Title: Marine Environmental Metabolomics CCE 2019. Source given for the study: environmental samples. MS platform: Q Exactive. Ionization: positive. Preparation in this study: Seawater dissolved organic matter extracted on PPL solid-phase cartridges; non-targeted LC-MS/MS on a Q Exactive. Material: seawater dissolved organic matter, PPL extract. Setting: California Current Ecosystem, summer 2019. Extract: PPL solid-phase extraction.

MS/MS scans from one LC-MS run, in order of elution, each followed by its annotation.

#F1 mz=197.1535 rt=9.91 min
MAJOR	141.0910 [C8H13O2+], 197.1537 [precursor]
MINOR	95.0860 [C7H11+], 161.1325 [C12H17+], 123.0806 [C8H11O+], 179.1068, 109.1014 [C8H13+], 179.1430 [C12H19O+], 119.0858 [C9H11+], 81.0705 [C6H9+], 137.0962 [C9H13O+], 137.1325 [C10H17+], 135.1169 [C10H15+], 83.0498 [C5H7O+], 107.0859 [C8H11+], 137.0598, 109.0650 [C7H9O+], 133.1010 [C10H13+], 165.0911, 105.0703 [C8H9+], 93.0702 [C7H9+], 121.1012 [C9H13+]
Call: C12H21O2+; most likely C12H20O2 as [M+H]+. No structure assigned.

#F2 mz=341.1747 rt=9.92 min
MAJOR	341.1747 [precursor], 267.1389 [C18H19O2+], 309.1489 [C20H21O3+]
MINOR	107.0859 [C8H11+], 121.1014 [C9H13+], 281.1530, 217.1219, 157.1013 [C12H13+], 207.1001, 119.0858 [C9H11+], 223.1121 [C16H15O+], 326.1503, 145.1013 [C11H13+], 252.1148 [C17H16O2+•], 133.1012 [C10H13+], 81.0705 [C6H9+], 95.0860 [C7H11+], 175.1117 [C12H15O+], 189.1280 [C13H17O+], 161.0962 [C11H13O+], 93.0705 [C7H9+], 254.1304 [C17H18O2+•]
Call: Ion formula C21H25O4+; adduct and structure open.

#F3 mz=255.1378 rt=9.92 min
MAJOR	255.1384 [precursor], 163.1116 [C11H15O+], 121.1015 [C9H13+], 191.1068 [C12H15O2+], 135.1169 [C10H15+], 149.0961 [C10H13O+]
MINOR	145.1013 [C11H13+], 107.0858 [C8H11+], 105.0339 [C7H5O+], 223.1321, 209.1335 [C16H17+], 135.0806 [C9H11O+], 195.1177 [C15H15+], 195.1383, 131.0855 [C10H11+], 93.0703 [C7H9+], 223.0423, 81.0706 [C6H9+], 227.1426, 237.1289 [C17H17O+], 119.0860 [C9H11+], 121.0651 [C8H9O+]
Call: Ion formula C17H19O2+; adduct and structure open.

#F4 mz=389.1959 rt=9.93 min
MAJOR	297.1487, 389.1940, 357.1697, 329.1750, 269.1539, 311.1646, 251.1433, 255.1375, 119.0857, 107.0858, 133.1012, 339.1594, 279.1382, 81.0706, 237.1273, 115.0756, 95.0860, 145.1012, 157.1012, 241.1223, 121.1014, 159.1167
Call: No confident match or formula.

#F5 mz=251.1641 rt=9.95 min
MAJOR	219.1379 [C14H19O2+], 191.1431 [C13H19O+], 121.1014 [C9H13+], 159.0805, 173.1324 [C13H17+], 251.1637 [precursor]
MINOR	131.0856 [C10H11+], 107.0858 [C8H11+], 135.0805 [C9H11O+], 149.0961 [C10H13O+], 145.1012 [C11H13+], 163.1482 [C12H19+], 191.1069 [C12H15O2+], 219.1048, 133.1012 [C10H13+], 177.1270 [C12H17O+], 233.1537 [C15H21O2+], 95.0860 [C7H11+], 159.1164 [C12H15+], 237.1121, 119.0858 [C9H11+], 93.0702 [C7H9+]
Call: Ion formula C15H23O3+; adduct and structure open.

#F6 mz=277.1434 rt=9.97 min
MAJOR	217.1225 [C14H17O2+], 245.1539, 245.1176 [C15H17O3+], 157.1013 [C12H13+], 171.1168 [C13H15+], 217.1578, 203.1432 [C14H19O+], 199.1482 [C15H19+], 199.1119 [C14H15O+], 203.1066 [C13H15O2+], 277.1433 [precursor], 119.0858 [C9H11+], 161.0960 [C11H13O+], 139.0390 [C7H7O3+], 107.0859 [C8H11+], 133.1013 [C10H13+], 149.0962 [C10H13O+]
MINOR	189.1277 [C13H17O+], 185.1325 [C14H17+], 175.1118 [C12H15O+], 137.0962 [C9H13O+], 143.0857 [C11H11+]
Call: Ion formula C16H21O4+; adduct and structure open.

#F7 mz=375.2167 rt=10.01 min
MAJOR	343.1909 [C21H27O4+], 343.1533, 375.2171 [precursor], 255.1383 [C17H19O2+], 315.1591 [C19H23O4+], 283.1332, 241.1224 [C16H17O2+], 283.1693 [C19H23O2+], 297.1851 [C20H25O2+], 311.1642 [C20H23O3+], 145.1012 [C11H13+], 315.1955 [C20H27O3+], 159.1167 [C12H15+], 223.1130, 81.0705 [C6H9+], 301.1438 [C18H21O4+], 269.1516, 325.1797 [C21H25O3+], 269.1186, 119.0858 [C9H11+], 237.1274, 227.1070 [C15H15O2+]
Call: Ion formula C22H31O5+; adduct and structure open.

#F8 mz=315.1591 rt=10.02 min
MAJOR	171.1168 [C13H15+], 255.1390 [C17H19O2+], 315.1596 [precursor], 283.1338 [C18H19O3+], 227.1068 [C15H15O2+], 107.0860 [C8H11+], 241.1224 [C16H17O2+], 255.1751, 157.1012 [C12H13+], 159.1166 [C12H15+], 145.1011 [C11H13+], 119.0858 [C9H11+], 199.1116 [C14H15O+], 195.1169 [C15H15+], 185.0959 [C13H13O+], 213.1276 [C15H17O+], 133.1014 [C10H13+], 297.1859, 105.0703 [C8H9+], 93.0703 [C7H9+], 283.1694, 131.0857 [C10H11+]
Call: Ion formula C19H23O4+; adduct and structure open.

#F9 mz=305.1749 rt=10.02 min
MAJOR	91.0548 [C7H7+], 213.2407, 92.0581, 245.1536 [C16H21O2+], 305.1743 [precursor], 212.2372
MINOR	273.1484 [C17H21O3+], 245.1173 [C15H17O3+], 185.1326 [C14H17+], 157.1012 [C12H13+], 171.1170 [C13H15+], 227.1429 [C16H19O+], 231.1381 [C15H19O2+], 213.1273 [C15H17O+], 185.0964 [C13H13O+], 107.0859 [C8H11+], 145.1013 [C11H13+], 95.0861 [C7H11+], 133.1011 [C10H13+], 159.1166 [C12H15+], 199.1485 [C15H19+], 119.0859 [C9H11+]
Call: Ion formula C18H25O4+; adduct and structure open.

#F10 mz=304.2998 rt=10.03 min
MAJOR	304.2998 [precursor], 91.0547 [C7H7+], 212.2372 [C14H30N+]
Call: Ion formula C21H38N+; adduct and structure open.

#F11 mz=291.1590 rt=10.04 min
MAJOR	231.1379 [C15H19O2+], 259.1335 [C16H19O3+], 171.1168 [C13H15+], 199.1120 [C14H15O+], 157.1013 [C12H13+], 291.1600 [precursor], 217.1226 [C14H17O2+], 273.1852, 213.1273 [C15H17O+], 149.0960 [C10H13O+], 259.1693, 119.0856 [C9H11+], 107.0859 [C8H11+], 173.1326 [C13H17+], 147.0804 [C10H11O+]
MINOR	133.1013 [C10H13+], 185.1329 [C14H17+], 95.0860 [C7H11+], 161.0961 [C11H13O+], 143.0855 [C11H11+], 145.1011 [C11H13+], 203.1063 [C13H15O2+]
Call: Ion formula C17H23O4+; adduct and structure open.

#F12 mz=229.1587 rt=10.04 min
MAJOR	147.0805 [C10H11O+], 229.1586 [precursor], 81.0705 [C6H9+], 173.0961 [C12H13O+], 121.0650 [C8H9O+]
MINOR	127.0755, 109.0652 [C7H9O+], 119.0858 [C9H11+], 79.0548 [C6H7+], 159.0805 [C11H11O+], 95.0860 [C7H11+], 169.1012 [C13H13+], 187.1118 [C13H15O+], 121.1014 [C9H13+], 135.0807 [C9H11O+], 145.1013 [C11H13+], 107.0859 [C8H11+]
Call: Ion formula C16H21O+; adduct and structure open.

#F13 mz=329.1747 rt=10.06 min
MAJOR	329.1744 [precursor], 269.1537 [C18H21O2+], 241.1224 [C16H17O2+], 297.1489 [C19H21O3+], 213.1278 [C15H17O+], 100.0761, 255.1381 [C17H19O2+], 237.1279 [C17H17O+], 209.1327 [C16H17+], 251.1430 [C18H19O+], 223.1478 [C17H19+], 311.1641 [C20H23O3+], 212.1257, 171.1168 [C13H15+], 311.2003, 157.1009 [C12H13+], 119.0858 [C9H11+], 240.1204, 159.1170 [C12H15+], 145.1013 [C11H13+], 209.0973 [C15H13O+], 95.0861 [C7H11+]
Call: Ion formula C20H25O4+; adduct and structure open.

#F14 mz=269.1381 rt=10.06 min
MAJOR	209.1171 [C12H17O3+], 237.1120 [C13H17O4+]
MINOR	153.0546 [C8H9O3+], 111.0444 [C6H7O2+], 191.1066 [C12H15O2+], 213.1119 [C11H17O4+], 181.0859 [C10H13O3+], 181.1221 [C11H17O2+], 181.0496 [C9H9O4+], 115.0392 [C5H7O3+]
Call: Ion formula C14H21O5+; adduct and structure open.

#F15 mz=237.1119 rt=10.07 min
MAJOR	209.1173 [C12H17O3+]
MINOR	153.0548 [C8H9O3+], 111.0444 [C6H7O2+], 191.1067 [C12H15O2+], 237.1110 [precursor], 181.1223 [C11H17O2+], 181.0505 [C9H9O4+], 163.1119 [C11H15O+], 125.0600 [C7H9O2+], 83.0498 [C5H7O+], 219.1012, 205.1224, 121.1014 [C9H13+]
Call: Ion formula C13H17O4+; adduct and structure open.

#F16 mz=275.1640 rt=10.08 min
MAJOR	243.1380 [C16H19O2+], 275.1649 [precursor], 215.1430 [C15H19O+], 201.1275 [C14H17O+], 215.1074 [C14H15O2+], 173.1326 [C13H17+], 187.1121 [C13H15O+], 145.1012 [C11H13+], 197.1325 [C15H17+], 171.1171 [C13H15+], 159.1169 [C12H15+], 243.1013, 119.0858 [C9H11+]
MINOR	95.0860 [C7H11+], 173.0963 [C12H13O+], 93.0705 [C7H9+], 229.1591 [C16H21O+], 183.1168 [C14H15+], 157.1009 [C12H13+], 131.0856 [C10H11+], 159.0805 [C11H11O+], 257.1894
Call: Ion formula C17H23O3+; adduct and structure open.

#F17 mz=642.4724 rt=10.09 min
MAJOR	642.4733 [precursor], 624.4625 [C39H62NO5+]
MINOR	107.0862 [C8H11+], 93.0703 [C7H9+], 81.0705 [C6H9+], 105.0703 [C8H9+], 109.1016 [C8H13+], 133.1010 [C10H13+], 95.0862 [C7H11+], 119.0859 [C9H11+], 606.4549 [C39H60NO4+], 121.1015 [C9H13+], 91.0548 [C7H7+], 95.0499 [C6H7O+], 109.0654 [C7H9O+], 157.1018 [C12H13+], 159.1172 [C12H15+], 131.0862 [C10H11+], 135.0809 [C9H11O+], 145.1015 [C11H13+], 79.0549 [C6H7+], 165.0912 [C10H13O2+]
Call: Ion formula C39H64NO6+; adduct and structure open.

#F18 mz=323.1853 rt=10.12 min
MAJOR	263.1642 [C16H23O3+], 291.1591 [C17H23O4+]
MINOR	207.1015 [C12H15O3+], 323.1872 [precursor], 231.1378 [C15H19O2+], 171.1168 [C13H15+], 249.1476, 133.1011 [C10H13+]
Call: C18H27O5+; most likely C18H26O5 as [M+H]+. No structure assigned.

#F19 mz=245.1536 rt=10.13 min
MAJOR	135.1169 [C10H15+], 231.1591, 153.1274 [C10H17O+], 245.1538 [precursor], 185.1326 [C14H17+], 163.1117 [C11H15O+]
MINOR	107.0859 [C8H11+], 93.0704 [C7H9+], 97.0653 [C6H9O+], 145.1012 [C11H13+], 95.0860 [C7H11+], 121.1015 [C9H13+], 185.0963 [C13H13O+], 157.1012 [C12H13+], 81.0705 [C6H9+], 143.0857 [C11H11+], 79.0548 [C6H7+], 171.1168 [C13H15+], 227.1427 [C16H19O+], 119.0859 [C9H11+], 213.0916, 199.1487 [C15H19+]
Call: Ion formula C16H21O2+; adduct and structure open.

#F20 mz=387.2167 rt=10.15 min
MAJOR	387.2167 [precursor], 355.1909 [C22H27O4+], 295.1333, 145.1012 [C11H13+], 327.1961 [C21H27O3+], 157.1013 [C12H13+], 133.1013 [C10H13+], 105.0703 [C8H9+], 267.1385 [C18H19O2+], 295.1696 [C20H23O2+], 81.0704 [C6H9+], 119.0857 [C9H11+], 107.0859 [C8H11+], 327.1589 [C20H23O4+], 109.1015 [C8H13+], 355.1523, 131.0856 [C10H11+], 253.1218, 171.1166 [C13H15+], 93.0705 [C7H9+], 199.1121 [C14H15O+], 147.0806 [C10H11O+]
Call: Ion formula C23H31O5+; adduct and structure open.

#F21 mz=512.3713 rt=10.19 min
MAJOR	104.1074 [C5H14NO+]
MINOR	512.3711 [precursor], 184.0733 [C5H15NO4P+], 86.0970 [C5H12N+], 124.9999 [C2H6O4P+]
Call: Ion formula C25H55NO7P+; adduct and structure open.

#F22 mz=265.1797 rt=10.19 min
MAJOR	233.1535 [C15H21O2+], 205.1586 [C14H21O+]
MINOR	173.1326 [C13H17+], 265.1801 [precursor], 121.1014 [C9H13+], 187.1481 [C14H19+], 149.0960 [C10H13O+], 145.1011 [C11H13+], 177.0909 [C11H13O2+], 215.1431 [C15H19O+], 107.0859 [C8H11+], 119.0858 [C9H11+], 143.0702 [C7H11O3+], 191.1433 [C13H19O+], 133.1013 [C10H13+], 135.0808 [C9H11O+], 173.0963, 131.0858 [C10H11+], 159.1171 [C12H15+], 93.0704 [C7H9+], 95.0860 [C7H11+], 191.1067 [C12H15O2+]
Call: C16H25O3+; most likely C16H24O3 as [M+H]+. No structure assigned.

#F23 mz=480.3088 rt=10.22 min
MAJOR	168.0784 [C5H15NO3P+], 339.2892 [C21H39O3+]
MINOR	104.1074, 95.0860 [C7H11+], 462.3358, 81.0705 [C6H9+], 121.1015 [C9H13+], 133.1013 [C10H13+], 431.2002, 109.1016 [C8H13+], 371.1839, 119.0858 [C9H11+], 107.0859 [C8H11+], 135.1169 [C10H15+], 93.0704 [C7H9+], 339.1583 [C14H28O7P+], 311.1643, 171.1169 [C13H15+], 83.0862 [C6H11+], 399.1749, 105.0705 [C8H9+]
Call: Fragments are those of a lysophosphatidylethanolamine. Mass fits LPE 18:1, C23H46NO7P, as [M+H]+.

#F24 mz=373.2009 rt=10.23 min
MAJOR	373.2002 [precursor], 341.1744 [C21H25O4+], 119.0859 [C9H11+], 281.1537 [C19H21O2+], 313.1800 [C20H25O3+], 107.0859 [C8H11+], 105.0704 [C8H9+], 133.1011 [C10H13+], 95.0860 [C7H11+], 355.1900 [C22H27O4+], 225.1276 [C16H17O+], 239.1434 [C17H19O+], 197.1324 [C15H17+], 93.0705 [C7H9+], 145.1010 [C11H13+], 81.0705 [C6H9+], 157.1011 [C12H13+], 109.1014 [C8H13+], 171.1164 [C13H15+], 253.1590 [C18H21O+], 121.1013 [C9H13+], 295.1693 [C20H23O2+]
Call: Ion formula C22H29O5+; adduct and structure open.

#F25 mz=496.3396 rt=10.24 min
MAJOR	184.0732 [C5H15NO4P+], 104.1073 [C5H14NO+]
MINOR	496.3395 [precursor], 86.0969 [C5H12N+], 478.3289 [C24H49NO6P+], 124.9999 [C2H6O4P+]
Call: Level 3: LPC 16:0 | C24H50NO7P | [M+H]+.
